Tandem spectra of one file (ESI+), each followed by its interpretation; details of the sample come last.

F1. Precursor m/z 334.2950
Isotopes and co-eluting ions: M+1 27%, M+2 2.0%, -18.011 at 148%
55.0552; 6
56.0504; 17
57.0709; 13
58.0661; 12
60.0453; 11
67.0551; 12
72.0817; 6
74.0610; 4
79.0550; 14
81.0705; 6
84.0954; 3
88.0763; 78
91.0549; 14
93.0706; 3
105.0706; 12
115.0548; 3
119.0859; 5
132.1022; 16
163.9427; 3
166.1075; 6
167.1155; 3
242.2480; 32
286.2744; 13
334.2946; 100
Fragments: 242.2480 C15H32NO+, 132.1022 C6H14NO2+, 88.0763 C4H10NO+, 56.0504 C3H6N+. Ion formula C18H40NO4+; adduct and structure open. Likely class: Organonitrogen compounds. Eluted at 4.7 min. Collision energy 60.

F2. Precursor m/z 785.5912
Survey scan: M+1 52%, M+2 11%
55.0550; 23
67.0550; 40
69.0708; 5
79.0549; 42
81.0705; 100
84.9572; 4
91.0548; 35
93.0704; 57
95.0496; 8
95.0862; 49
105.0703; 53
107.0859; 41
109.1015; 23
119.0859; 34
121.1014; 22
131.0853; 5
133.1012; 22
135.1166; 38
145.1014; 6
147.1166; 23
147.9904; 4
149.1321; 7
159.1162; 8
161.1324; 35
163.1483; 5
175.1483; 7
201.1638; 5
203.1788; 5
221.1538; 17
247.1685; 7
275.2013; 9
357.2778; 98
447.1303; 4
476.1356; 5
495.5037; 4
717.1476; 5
Ion formula C48H81O8+; adduct and structure open. Likely class: Steroids and steroid derivatives. Eluted at 5.7 min. Collision energy 60.
Ranked candidates for C24H40O4 [2M+H]+: Deoxycholic acid, CC(CCC(=O)O)C1CCC2C3CCC4CC(O)CCC4(C)C3CC(O)C12C 0.30 | ChenoDeoxyCholic acid, CC(CCC(=O)O)C1CCC2C3C(O)CC4CC(O)CCC4(C)C3CCC12C 0.04 | none of these 0.66

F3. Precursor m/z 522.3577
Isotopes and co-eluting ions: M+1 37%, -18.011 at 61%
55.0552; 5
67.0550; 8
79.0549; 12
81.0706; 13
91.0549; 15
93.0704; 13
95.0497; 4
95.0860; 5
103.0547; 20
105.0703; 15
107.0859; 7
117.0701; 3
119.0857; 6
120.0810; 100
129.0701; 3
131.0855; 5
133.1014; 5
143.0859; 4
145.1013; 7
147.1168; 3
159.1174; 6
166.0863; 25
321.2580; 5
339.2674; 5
Peaks explained: 166.0863 C9H12NO2+, 120.0810 C8H10N+, 103.0547 C8H7+. Ion formula C33H48NO4+; adduct and structure open. Likely class: Steroids and steroid derivatives. Eluted at 5.9 min. Collision energy 60.
Ranked candidates: CC(CCC(=O)NC(Cc1ccccc1)C(=O)O)C1CCC2C3CC=C4CC(O)CCC4(C)C3CCC12C as [M+H]+ 0.30 | Phe-DCA, CC(CCC(=O)NC(Cc1ccccc1)C(=O)O)C1CCC2C3CCC4CC(O)CCC4(C)C3CC(O)C12C as [M+H-H2O]+ 0.23 | none of these 0.47

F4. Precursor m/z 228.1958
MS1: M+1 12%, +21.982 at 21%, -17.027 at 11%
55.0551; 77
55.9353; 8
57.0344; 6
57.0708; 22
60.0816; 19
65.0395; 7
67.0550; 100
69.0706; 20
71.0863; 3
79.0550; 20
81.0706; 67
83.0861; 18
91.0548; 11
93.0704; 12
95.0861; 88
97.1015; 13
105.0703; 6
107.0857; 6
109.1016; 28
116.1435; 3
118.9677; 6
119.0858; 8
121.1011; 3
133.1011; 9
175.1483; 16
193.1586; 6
Ion formula C13H26NO2+; adduct and structure open. Eluted at 5.3 min. Collision energy 60.
Ranked candidates for C13H25NO2 [M+H]+: 13-aminotridec-8-enoic acid, NCCCCC=CCCCCCCC(=O)O 0.23 | 12-oxotridecanamide, CC(=O)CCCCCCCCCCC(N)=O 0.17 | none of these 0.60

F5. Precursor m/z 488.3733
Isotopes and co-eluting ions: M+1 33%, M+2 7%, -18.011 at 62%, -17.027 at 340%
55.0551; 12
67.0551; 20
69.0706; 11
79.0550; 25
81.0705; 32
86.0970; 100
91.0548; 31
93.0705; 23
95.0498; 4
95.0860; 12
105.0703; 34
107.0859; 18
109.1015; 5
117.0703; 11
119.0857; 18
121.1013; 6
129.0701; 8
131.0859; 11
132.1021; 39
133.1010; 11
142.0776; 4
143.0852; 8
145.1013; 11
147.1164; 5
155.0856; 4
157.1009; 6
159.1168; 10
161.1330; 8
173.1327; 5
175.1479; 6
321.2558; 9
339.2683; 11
Ion formula C30H50NO4+; adduct and structure open. Likely class: Steroids and steroid derivatives. Eluted at 5.8 min. Collision energy 60.

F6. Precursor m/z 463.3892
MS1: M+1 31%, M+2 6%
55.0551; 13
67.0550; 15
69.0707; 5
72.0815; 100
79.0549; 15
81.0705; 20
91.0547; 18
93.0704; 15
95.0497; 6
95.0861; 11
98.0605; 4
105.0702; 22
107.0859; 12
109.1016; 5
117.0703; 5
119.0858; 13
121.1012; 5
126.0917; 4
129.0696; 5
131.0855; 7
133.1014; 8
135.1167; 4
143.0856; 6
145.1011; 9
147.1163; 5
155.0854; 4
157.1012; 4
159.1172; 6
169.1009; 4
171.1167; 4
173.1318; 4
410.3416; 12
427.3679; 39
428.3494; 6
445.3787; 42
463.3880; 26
Peaks explained: 105.0702 C8H9+, 91.0547 C7H7+, 81.0705 C6H9+, 72.0815 C4H10N+. Ion C28H51N2O3+, likely [M+H]+ of C28H50N2O3; structure open. Likely class: Steroids and steroid derivatives. Eluted at 4.0 min. Collision energy 60.
Ranked candidates for C28H50N2O3 [M+H]+: CC(CCC(=O)NCCCCN)C1CCC2C3CC(O)C4CC(O)CCC4(C)C3CCC12C (in silico) 0.18 | CCC1C(O)C2C3CCC(C(C)CCC(=O)NCCN)C3(C)CCC2C2(C)CCC(O)CC12 0.06 | none of these 0.76

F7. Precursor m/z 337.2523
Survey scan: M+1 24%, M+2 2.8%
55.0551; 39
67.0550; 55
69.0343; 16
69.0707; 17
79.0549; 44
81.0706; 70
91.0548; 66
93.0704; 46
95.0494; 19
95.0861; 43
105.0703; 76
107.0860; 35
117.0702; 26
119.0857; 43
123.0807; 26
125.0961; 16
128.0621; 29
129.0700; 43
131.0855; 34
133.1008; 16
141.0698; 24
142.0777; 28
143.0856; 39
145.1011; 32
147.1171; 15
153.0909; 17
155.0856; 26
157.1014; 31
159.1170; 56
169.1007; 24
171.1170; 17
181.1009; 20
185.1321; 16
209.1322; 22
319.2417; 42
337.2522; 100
Ion formula C24H33O+; adduct and structure open. Eluted at 4.6 min. Collision energy 60.

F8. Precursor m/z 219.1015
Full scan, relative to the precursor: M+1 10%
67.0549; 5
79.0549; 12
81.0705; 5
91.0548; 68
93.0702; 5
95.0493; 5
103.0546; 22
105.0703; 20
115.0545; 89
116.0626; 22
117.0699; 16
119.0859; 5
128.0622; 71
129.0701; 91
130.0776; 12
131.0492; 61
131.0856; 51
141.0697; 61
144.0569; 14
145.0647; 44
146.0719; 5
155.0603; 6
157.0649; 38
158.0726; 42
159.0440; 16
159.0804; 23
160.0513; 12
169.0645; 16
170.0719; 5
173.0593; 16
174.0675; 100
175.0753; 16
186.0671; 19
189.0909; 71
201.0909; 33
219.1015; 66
Ion formula C13H15O3+; adduct and structure open. Eluted at 4.4 min. Collision energy 60.

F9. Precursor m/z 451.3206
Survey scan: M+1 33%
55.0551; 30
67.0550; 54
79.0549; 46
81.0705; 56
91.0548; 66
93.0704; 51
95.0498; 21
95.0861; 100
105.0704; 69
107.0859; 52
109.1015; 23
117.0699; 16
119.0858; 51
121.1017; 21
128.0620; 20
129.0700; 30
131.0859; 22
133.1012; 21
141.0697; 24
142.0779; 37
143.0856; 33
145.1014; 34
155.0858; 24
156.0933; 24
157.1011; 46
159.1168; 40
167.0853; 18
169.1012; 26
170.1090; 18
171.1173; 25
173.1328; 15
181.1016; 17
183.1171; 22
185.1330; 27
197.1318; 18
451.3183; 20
Fragments: 105.0704 C8H9+, 95.0861 C7H11+. Ion formula C30H43O3+; adduct and structure open. Eluted at 5.0 min. Collision energy 60.

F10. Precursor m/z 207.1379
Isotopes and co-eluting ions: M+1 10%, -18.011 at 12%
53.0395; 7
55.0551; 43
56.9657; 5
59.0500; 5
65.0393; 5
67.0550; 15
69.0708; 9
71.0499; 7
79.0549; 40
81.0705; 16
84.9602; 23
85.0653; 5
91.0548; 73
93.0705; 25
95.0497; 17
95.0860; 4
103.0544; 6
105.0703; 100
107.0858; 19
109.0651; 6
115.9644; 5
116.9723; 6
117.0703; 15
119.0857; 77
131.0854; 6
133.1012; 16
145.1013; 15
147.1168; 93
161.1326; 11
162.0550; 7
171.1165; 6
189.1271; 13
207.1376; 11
Assigned ions: 147.1168 C11H15+, 119.0857 C9H11+, 105.0703 C8H9+, 91.0548 C7H7+. Ion formula C13H19O2+; adduct and structure open. Eluted at 5.7 min. Collision energy 60.

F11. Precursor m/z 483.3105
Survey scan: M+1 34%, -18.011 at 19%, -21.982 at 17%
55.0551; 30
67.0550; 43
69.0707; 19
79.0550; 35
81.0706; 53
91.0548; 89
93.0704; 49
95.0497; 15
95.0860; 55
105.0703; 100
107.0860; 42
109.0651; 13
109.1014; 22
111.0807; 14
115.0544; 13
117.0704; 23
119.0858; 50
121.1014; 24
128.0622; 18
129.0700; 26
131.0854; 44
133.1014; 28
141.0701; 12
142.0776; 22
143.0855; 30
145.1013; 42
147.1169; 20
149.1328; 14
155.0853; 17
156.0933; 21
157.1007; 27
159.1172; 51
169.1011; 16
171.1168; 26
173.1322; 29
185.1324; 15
Ion formula C30H43O5+; adduct and structure open. Eluted at 4.1 min. Collision energy 60.

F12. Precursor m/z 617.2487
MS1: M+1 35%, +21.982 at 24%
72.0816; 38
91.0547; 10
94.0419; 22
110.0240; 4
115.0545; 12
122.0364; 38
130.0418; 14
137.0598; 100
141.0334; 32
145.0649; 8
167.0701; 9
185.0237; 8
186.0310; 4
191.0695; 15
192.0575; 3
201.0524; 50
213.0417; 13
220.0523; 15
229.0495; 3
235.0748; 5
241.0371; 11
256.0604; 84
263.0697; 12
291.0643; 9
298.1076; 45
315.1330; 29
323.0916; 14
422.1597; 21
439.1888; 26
Assigned ions: 256.0604 C7H7FN7O3+, 137.0598 C8H9O2+. Ion C27H34FN8O8+; neutral C27H33FN8O8, RDBE 15; structure open. Eluted at 4.2 min. Collision energy 60.

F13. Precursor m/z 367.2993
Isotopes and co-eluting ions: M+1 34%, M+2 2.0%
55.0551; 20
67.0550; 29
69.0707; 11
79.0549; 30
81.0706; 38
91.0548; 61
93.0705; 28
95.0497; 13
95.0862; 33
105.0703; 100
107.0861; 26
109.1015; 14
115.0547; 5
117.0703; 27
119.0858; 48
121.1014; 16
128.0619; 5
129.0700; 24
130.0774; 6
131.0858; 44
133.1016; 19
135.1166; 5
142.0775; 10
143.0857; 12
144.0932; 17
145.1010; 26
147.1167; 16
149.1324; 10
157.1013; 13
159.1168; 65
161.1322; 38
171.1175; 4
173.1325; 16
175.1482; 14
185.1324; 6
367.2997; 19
Ion formula C26H39O+; adduct and structure open. Eluted at 6.2 min. Collision energy 60.

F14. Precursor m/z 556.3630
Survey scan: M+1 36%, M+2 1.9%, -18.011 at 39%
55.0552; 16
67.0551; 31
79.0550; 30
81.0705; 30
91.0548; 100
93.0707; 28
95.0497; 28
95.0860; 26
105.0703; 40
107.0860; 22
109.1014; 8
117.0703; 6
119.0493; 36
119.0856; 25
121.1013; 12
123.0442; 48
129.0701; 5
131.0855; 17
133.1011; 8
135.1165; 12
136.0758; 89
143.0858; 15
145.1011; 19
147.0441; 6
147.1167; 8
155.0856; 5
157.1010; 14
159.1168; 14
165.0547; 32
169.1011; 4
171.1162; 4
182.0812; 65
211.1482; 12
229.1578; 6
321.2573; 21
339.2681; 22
Assigned ions: 136.0758 C8H10NO+, 91.0548 C7H7+. Ion C33H50NO6+, likely [M+H]+ of C33H49NO6; structure open. Eluted at 6.0 min. Collision energy 60.

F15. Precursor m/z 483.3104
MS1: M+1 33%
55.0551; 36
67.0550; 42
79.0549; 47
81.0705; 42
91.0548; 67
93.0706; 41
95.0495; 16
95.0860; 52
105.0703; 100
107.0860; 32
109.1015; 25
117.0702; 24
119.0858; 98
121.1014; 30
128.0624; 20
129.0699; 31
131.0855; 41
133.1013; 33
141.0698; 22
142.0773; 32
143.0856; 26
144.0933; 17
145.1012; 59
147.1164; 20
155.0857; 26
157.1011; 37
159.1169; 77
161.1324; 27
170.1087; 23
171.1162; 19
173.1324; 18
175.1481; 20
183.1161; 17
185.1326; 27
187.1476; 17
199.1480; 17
Assigned ions: 159.1169 C12H15+, 119.0858 C9H11+, 105.0703 C8H9+. Ion formula C30H43O5+; adduct and structure open. Eluted at 5.9 min. Collision energy 60.

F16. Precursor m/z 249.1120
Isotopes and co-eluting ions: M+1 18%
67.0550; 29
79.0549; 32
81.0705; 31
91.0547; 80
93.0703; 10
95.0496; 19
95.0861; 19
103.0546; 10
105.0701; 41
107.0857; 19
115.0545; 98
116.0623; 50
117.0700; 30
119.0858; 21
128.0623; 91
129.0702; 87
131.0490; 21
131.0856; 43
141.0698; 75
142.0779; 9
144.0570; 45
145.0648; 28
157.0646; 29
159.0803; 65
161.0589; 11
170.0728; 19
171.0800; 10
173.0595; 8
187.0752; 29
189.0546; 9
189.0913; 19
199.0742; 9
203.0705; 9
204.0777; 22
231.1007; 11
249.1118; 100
Ion formula C14H17O4+; adduct and structure open. Eluted at 4.4 min. Collision energy 60.

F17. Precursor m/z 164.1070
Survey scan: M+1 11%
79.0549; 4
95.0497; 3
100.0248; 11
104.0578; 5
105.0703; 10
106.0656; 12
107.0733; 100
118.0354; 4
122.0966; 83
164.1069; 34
Ion C10H14NO+, likely [M+H]+ of C10H13NO; structure open. Likely class: Benzene and substituted derivatives. Eluted at 4.4 min. Collision energy 60.
Ranked candidates for C10H13NO [M+H]+: N-(2,4-Dimethylphenyl)acetamide, CC(=O)Nc1ccc(C)cc1C 0.05 | N-(5-methyl-3-methylidenecyclohexa-1,5-dien-1-yl)acetamide, C=C1C=C(NC(C)=O)C=C(C)C1 0.05 | N-(3,4-dimethylphenyl)acetamide, CC(=O)Nc1ccc(C)c(C)c1 0.03 | none of these 0.87

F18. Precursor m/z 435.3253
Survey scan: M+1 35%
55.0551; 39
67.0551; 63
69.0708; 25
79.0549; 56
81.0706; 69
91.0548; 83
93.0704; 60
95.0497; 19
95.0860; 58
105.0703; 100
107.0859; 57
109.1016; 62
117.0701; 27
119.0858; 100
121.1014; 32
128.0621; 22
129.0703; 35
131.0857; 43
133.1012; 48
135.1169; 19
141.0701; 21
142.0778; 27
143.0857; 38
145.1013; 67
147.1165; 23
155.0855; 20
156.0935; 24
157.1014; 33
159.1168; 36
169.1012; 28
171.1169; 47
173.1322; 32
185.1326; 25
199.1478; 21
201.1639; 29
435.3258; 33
Peaks explained: 119.0858 C9H11+, 105.0703 C8H9+, 91.0548 C7H7+. Ion formula C30H43O2+; adduct and structure open. Likely class: Prenol lipids. Eluted at 5.6 min. Collision energy 60.

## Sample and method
Organism or sample type: Rattus norvegicus
Mass spectrometer: Thermo Q Exactive Orbitrap
Preparation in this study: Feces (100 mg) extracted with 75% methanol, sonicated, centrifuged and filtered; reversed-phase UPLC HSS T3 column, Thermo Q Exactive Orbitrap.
Sample: health: CCl4-induced liver fibrosis; time: 2 weeks; dose: 0.315 g/kg body weight; material: feces; treatment: Rhododendron molle extract
Title: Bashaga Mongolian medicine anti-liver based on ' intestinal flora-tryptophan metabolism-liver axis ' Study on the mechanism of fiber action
